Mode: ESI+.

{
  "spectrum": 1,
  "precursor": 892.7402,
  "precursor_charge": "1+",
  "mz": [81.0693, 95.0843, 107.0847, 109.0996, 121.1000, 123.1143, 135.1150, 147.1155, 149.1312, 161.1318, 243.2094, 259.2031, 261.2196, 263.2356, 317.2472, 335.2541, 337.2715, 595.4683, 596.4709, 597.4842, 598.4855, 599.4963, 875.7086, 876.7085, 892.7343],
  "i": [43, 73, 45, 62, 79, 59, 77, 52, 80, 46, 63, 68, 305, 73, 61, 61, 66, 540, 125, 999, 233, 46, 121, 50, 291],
  "ion": ["C6H9+", "C7H11+", "C8H11+", "C8H13+", "", "", "C10H15+", "C11H15+", "C11H17+", "", "C18H27+", "C18H27O+", "C18H29O+", "C18H31O+", "", "", "C21H37O3+", "C39H63O4+", "", "C39H65O4+", "", "", "C57H95O6+", "", "C57H98NO6+ precursor"]
}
triacylglycerol; TG 54:8; C57H94O6; [M+NH4]+. tR 1123 s.

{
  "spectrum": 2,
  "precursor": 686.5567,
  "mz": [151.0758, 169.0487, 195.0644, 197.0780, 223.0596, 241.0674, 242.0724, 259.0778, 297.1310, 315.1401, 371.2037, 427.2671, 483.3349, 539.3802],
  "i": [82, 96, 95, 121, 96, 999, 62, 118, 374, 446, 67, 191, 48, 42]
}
Unassigned. tR 1127 s.

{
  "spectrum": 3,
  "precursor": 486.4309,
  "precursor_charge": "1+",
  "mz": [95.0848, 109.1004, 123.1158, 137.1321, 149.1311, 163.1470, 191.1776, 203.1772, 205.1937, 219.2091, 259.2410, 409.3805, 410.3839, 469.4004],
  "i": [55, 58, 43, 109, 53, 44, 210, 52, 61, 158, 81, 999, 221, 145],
  "ion": ["C7H11+", "C8H13+", "C9H15+", "C10H17+", "C11H17+", "C12H19+", "C14H23+", "C15H23+", "C15H25+", "C16H27+", "C19H31+", "C30H49+", "", "C32H53O2+"]
}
Likely formula C32H52O2 ([M+NH4]+, ion C32H56NO2+). Class: Prenol lipids. tR 1128 s.
Candidates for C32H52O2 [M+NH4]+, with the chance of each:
lupeol acetate, C=C(C)C1CCC2(C)CCC3(C)C(CCC4C5(C)CCC(OC(C)=O)C(C)(C)C5CCC43C)C12, p=19%
taraxasterol acetate, C=C1CCC2(C)CCC3(C)C(CCC4C5(C)CCC(OC(C)=O)C(C)(C)C5CCC43C)C2C1C, p=12%
Germanicol acetate, CC(=O)OC1CCC2(C)C(CCC3(C)C2CCC2C4=CC(C)(C)CCC4(C)CCC23C)C1(C)C, p=9%
none of these, p=60%

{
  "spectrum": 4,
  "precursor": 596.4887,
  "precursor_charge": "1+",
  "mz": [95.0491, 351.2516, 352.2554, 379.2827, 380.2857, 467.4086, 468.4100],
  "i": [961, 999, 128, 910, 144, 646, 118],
  "ion": ["C6H7O+", "C21H35O4+", "", "C23H39O4+", "", "", ""]
}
The ion is C35H66NO6+. tR 1161 s.

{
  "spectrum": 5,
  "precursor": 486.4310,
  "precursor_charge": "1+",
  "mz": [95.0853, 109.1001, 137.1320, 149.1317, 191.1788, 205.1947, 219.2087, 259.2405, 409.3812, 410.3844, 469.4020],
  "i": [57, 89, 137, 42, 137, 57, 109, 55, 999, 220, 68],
  "ion": ["C7H11+", "C8H13+", "C10H17+", "C11H17+", "C14H23+", "C15H25+", "C16H27+", "C19H31+", "C30H49+", "", "C32H53O2+"]
}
Likely formula C32H52O2 ([M+NH4]+, ion C32H56NO2+). Class: Prenol lipids. tR 1150 s.
Candidates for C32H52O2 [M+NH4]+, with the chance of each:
lupeol acetate, C=C(C)C1CCC2(C)CCC3(C)C(CCC4C5(C)CCC(OC(C)=O)C(C)(C)C5CCC43C)C12, p=19%
taraxasterol acetate, C=C1CCC2(C)CCC3(C)C(CCC4C5(C)CCC(OC(C)=O)C(C)(C)C5CCC43C)C2C1C, p=12%
Germanicol acetate, CC(=O)OC1CCC2(C)C(CCC3(C)C2CCC2C4=CC(C)(C)CCC4(C)CCC23C)C1(C)C, p=9%
none of these, p=60%

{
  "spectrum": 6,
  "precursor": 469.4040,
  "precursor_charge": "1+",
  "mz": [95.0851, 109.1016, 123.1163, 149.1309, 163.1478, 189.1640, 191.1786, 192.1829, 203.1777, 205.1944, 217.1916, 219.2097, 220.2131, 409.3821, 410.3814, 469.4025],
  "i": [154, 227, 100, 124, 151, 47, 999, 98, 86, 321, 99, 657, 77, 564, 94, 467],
  "ion": ["C7H11+", "", "C9H15+", "C11H17+", "C12H19+", "", "C14H23+", "", "C15H23+", "C15H25+", "", "C16H27+", "", "C30H49+", "", "C32H53O2+ precursor"]
}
The ion is C32H53O2+. Class: Prenol lipids. tR 1164 s.

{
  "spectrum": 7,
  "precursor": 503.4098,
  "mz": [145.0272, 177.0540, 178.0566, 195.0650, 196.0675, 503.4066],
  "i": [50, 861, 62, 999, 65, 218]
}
Not annotated. tR 1133 s.

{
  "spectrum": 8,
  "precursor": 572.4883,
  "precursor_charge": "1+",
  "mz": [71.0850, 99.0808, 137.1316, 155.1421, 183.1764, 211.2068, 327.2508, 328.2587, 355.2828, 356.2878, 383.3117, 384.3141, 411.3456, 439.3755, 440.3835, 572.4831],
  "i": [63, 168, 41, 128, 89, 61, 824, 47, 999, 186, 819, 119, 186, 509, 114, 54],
  "ion": ["C5H11+", "", "C10H17+", "C10H19O+", "", "", "C19H35O4+", "", "C21H39O4+", "", "C23H43O4+", "", "C25H47O4+", "C27H51O4+", "", "C33H66NO6+ precursor"]
}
triacylglycerol; TG 30:0; C33H62O6; [M+NH4]+. Only the total of carbons and double bonds is known. tR 1151 s.

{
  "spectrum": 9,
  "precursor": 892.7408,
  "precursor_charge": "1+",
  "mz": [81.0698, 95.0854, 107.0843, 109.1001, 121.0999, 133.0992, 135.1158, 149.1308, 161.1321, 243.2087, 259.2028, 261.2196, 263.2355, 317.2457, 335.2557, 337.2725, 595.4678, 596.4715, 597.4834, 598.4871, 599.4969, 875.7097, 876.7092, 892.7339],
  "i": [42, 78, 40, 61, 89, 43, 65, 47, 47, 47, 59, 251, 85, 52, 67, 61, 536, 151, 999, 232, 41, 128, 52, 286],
  "ion": ["C6H9+", "C7H11+", "C8H11+", "C8H13+", "", "", "C10H15+", "C11H17+", "", "C18H27+", "C18H27O+", "C18H29O+", "C18H31O+", "C21H33O2+", "C21H35O3+", "C21H37O3+", "C39H63O4+", "", "C39H65O4+", "", "C39H67O4+", "C57H95O6+", "", "C57H98NO6+ precursor"]
}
triacylglycerol; TG 54:8; C57H94O6; [M+NH4]+. tR 1124 s.

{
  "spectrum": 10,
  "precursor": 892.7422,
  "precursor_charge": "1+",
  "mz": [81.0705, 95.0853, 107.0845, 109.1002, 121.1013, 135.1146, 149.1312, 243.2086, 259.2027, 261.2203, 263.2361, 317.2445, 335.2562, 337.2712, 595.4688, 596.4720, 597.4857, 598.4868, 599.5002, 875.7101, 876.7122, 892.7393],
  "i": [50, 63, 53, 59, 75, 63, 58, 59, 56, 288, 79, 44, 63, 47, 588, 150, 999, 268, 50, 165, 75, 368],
  "ion": ["", "C7H11+", "C8H11+", "C8H13+", "", "", "C11H17+", "C18H27+", "", "C18H29O+", "C18H31O+", "C21H33O2+", "C21H35O3+", "C21H37O3+", "C39H63O4+", "", "C39H65O4+", "", "C39H67O4+", "C57H95O6+", "", "C57H98NO6+ precursor"]
}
triacylglycerol; TG 54:8; C57H94O6; [M+NH4]+. Sum composition; the individual chains are not resolved. tR 1119 s.

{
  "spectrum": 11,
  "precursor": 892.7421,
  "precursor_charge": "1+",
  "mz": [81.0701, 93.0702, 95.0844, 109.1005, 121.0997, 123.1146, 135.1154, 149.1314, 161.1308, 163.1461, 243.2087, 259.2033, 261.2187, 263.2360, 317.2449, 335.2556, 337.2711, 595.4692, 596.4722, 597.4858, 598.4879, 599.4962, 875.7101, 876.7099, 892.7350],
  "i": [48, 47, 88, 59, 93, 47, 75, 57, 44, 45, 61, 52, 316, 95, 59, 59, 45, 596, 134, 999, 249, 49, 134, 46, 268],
  "ion": ["C6H9+", "C7H9+", "C7H11+", "C8H13+", "", "", "C10H15+", "C11H17+", "", "", "C18H27+", "C18H27O+", "C18H29O+", "C18H31O+", "C21H33O2+", "C21H35O3+", "C21H37O3+", "C39H63O4+", "", "C39H65O4+", "", "", "C57H95O6+", "", "C57H98NO6+ precursor"]
}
[M+NH4]+ of TG 54:8, C57H94O6 (rule-based lipid annotation). Only the total of carbons and double bonds is known. tR 1119 s.

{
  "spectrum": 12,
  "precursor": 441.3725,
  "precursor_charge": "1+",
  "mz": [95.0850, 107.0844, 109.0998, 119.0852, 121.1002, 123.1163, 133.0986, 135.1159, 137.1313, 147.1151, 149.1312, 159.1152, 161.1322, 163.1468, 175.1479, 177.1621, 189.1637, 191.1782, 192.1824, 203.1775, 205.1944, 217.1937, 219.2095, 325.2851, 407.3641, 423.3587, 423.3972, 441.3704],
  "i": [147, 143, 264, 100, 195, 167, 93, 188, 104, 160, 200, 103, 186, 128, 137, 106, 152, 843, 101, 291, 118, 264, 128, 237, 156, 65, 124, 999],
  "ion": ["C7H11+", "C8H11+", "C8H13+", "C9H11+", "", "C9H15+", "", "C10H15+", "C10H17+", "C11H15+", "C11H17+", "C12H15+", "", "C12H19+", "C13H19+", "C13H21+", "", "C14H23+", "", "C15H23+", "C15H25+", "C16H25+", "C16H27+", "", "", "C30H47O+", "", "C30H49O2+ precursor"]
}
The ion is C30H49O2+. Class: Prenol lipids. tR 1106 s.

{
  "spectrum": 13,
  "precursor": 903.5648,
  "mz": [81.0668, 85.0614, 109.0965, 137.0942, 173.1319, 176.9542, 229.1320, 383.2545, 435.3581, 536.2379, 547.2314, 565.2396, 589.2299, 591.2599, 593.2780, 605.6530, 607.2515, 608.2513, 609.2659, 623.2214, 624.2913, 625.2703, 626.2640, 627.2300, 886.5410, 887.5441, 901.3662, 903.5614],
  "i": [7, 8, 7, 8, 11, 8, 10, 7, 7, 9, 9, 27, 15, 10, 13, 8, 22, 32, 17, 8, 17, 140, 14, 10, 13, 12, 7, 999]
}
Unknown. tR 1148 s.

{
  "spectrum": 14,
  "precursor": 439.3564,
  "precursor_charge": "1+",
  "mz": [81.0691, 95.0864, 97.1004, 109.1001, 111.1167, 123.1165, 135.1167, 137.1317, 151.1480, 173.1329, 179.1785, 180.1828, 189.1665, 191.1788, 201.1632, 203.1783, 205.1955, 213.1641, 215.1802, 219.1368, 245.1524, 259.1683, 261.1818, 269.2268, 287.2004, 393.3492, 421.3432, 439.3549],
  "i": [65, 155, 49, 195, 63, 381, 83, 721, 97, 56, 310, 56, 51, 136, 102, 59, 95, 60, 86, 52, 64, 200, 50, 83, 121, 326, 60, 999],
  "ion": ["C6H9+", "", "C7H13+", "C8H13+", "C8H15+", "C9H15+", "C10H15+", "C10H17+", "C11H19+", "", "C13H23+", "", "", "C14H23+", "C15H21+", "C15H23+", "", "", "", "C14H19O2+", "C16H21O2+", "C17H23O2+", "", "", "", "C29H45+", "C30H45O+", "C30H47O2+ precursor"]
}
The ion is C30H47O2+. tR 1164 s.

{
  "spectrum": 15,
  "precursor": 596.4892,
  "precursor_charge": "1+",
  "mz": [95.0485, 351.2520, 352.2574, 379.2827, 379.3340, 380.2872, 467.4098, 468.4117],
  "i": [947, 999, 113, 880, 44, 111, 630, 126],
  "ion": ["C6H7O+", "C21H35O4+", "", "C23H39O4+", "", "", "C32H53NO+•", ""]
}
The ion is C35H66NO6+. Class: Glycerolipids. tR 1162 s.

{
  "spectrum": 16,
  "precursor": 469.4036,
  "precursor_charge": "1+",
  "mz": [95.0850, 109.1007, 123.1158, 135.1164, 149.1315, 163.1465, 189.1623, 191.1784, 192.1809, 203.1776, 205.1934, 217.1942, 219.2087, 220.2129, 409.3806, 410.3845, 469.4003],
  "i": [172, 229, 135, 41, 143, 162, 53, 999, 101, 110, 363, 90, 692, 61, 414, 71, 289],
  "ion": ["C7H11+", "C8H13+", "C9H15+", "C10H15+", "C11H17+", "C12H19+", "C14H21+", "C14H23+", "", "C15H23+", "C15H25+", "C16H25+", "C16H27+", "", "C30H49+", "", "C32H53O2+ precursor"]
}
The ion is C32H53O2+. Class: Prenol lipids. tR 1129 s.

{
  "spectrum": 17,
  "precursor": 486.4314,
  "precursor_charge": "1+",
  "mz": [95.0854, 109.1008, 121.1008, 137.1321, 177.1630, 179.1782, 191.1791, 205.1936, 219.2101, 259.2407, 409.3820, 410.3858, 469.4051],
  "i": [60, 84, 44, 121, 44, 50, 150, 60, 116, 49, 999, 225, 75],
  "ion": ["C7H11+", "C8H13+", "", "C10H17+", "C13H21+", "C13H23+", "C14H23+", "C15H25+", "C16H27+", "C19H31+", "C30H49+", "", ""]
}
Likely formula C32H52O2 ([M+NH4]+, ion C32H56NO2+). tR 1148 s.
Candidates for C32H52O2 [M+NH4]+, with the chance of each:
lupeol acetate, C=C(C)C1CCC2(C)CCC3(C)C(CCC4C5(C)CCC(OC(C)=O)C(C)(C)C5CCC43C)C12, p=19%
taraxasterol acetate, C=C1CCC2(C)CCC3(C)C(CCC4C5(C)CCC(OC(C)=O)C(C)(C)C5CCC43C)C2C1C, p=12%
Germanicol acetate, CC(=O)OC1CCC2(C)C(CCC3(C)C2CCC2C4=CC(C)(C)CCC4(C)CCC23C)C1(C)C, p=9%
none of these, p=60%

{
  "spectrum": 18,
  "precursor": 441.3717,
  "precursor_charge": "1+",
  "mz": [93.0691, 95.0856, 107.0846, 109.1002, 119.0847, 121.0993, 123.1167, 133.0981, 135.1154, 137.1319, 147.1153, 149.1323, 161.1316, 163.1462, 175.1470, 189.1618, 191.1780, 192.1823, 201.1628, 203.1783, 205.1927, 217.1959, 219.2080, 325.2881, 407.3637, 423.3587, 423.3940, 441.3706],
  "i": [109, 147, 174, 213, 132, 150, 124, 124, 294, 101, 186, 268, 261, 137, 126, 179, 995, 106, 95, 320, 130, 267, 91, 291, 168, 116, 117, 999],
  "ion": ["C7H9+", "C7H11+", "C8H11+", "C8H13+", "C9H11+", "", "C9H15+", "", "C10H15+", "C10H17+", "C11H15+", "C11H17+", "", "C12H19+", "C13H19+", "C14H21+", "C14H23+", "", "C15H21+", "C15H23+", "", "", "", "C24H37+", "", "C30H47O+", "", "C30H49O2+ precursor"]
}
The ion is C30H49O2+. Class: Prenol lipids. tR 1105 s.

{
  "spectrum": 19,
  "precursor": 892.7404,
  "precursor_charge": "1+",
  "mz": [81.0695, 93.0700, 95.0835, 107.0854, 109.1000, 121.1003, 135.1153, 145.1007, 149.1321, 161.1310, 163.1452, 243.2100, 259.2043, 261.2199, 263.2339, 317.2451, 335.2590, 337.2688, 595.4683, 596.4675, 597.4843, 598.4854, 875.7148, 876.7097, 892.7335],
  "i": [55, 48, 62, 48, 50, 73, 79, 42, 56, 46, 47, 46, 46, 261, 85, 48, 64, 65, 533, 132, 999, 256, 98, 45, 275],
  "ion": ["C6H9+", "C7H9+", "", "C8H11+", "C8H13+", "", "C10H15+", "C11H13+", "C11H17+", "", "", "C18H27+", "C18H27O+", "C18H29O+", "", "C21H33O2+", "", "", "C39H63O4+", "", "C39H65O4+", "", "", "", "C57H98NO6+ precursor"]
}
triacylglycerol; TG 54:8; C57H94O6; [M+NH4]+. Sum composition; the individual chains are not resolved. tR 1122 s.

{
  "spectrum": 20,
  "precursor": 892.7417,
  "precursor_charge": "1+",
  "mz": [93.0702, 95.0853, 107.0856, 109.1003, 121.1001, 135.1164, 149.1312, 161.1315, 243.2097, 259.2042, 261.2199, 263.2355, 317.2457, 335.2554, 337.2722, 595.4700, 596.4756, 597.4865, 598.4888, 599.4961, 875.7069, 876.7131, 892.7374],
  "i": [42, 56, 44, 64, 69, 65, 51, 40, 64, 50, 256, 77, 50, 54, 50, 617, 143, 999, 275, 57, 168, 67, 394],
  "ion": ["C7H9+", "C7H11+", "C8H11+", "C8H13+", "", "C10H15+", "C11H17+", "", "C18H27+", "C18H27O+", "C18H29O+", "C18H31O+", "C21H33O2+", "C21H35O3+", "C21H37O3+", "C39H63O4+", "", "C39H65O4+", "", "", "C57H95O6+", "", "C57H98NO6+ precursor"]
}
Lipid: TG 54:8 (C57H94O6, [M+NH4]+). Only the total of carbons and double bonds is known. tR 1112 s.

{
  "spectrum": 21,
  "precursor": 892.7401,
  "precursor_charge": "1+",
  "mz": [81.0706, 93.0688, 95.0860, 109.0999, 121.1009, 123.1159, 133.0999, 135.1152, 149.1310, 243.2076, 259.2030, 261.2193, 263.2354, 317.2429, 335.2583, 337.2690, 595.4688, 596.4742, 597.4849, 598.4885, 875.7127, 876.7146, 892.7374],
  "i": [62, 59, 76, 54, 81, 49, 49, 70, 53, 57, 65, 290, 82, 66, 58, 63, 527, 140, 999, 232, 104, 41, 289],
  "ion": ["", "C7H9+", "", "C8H13+", "", "C9H15+", "C10H13+", "C10H15+", "C11H17+", "", "C18H27O+", "C18H29O+", "C18H31O+", "", "", "", "C39H63O4+", "", "C39H65O4+", "", "", "", "C57H98NO6+ precursor"]
}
Lipid: TG 54:8 (C57H94O6, [M+NH4]+). Sum composition; the individual chains are not resolved. tR 1121 s.

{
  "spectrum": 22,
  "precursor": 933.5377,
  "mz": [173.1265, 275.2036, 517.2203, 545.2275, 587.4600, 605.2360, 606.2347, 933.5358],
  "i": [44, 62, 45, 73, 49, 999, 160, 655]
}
Unknown. tR 1120 s.

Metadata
Organism: Euphorbia acanthothamnos
Instrument: maXis
Sample metadata: extract: ethyl acetate then acetonitrile; setting: botanical garden greenhouse; method: LC-MS/MS reverse phase C18, ESI positive, qTOF maXis II; material: whole plant, pooled specimens
Title: Metabolomic profiles of 43 Euphorbia species
MassIVE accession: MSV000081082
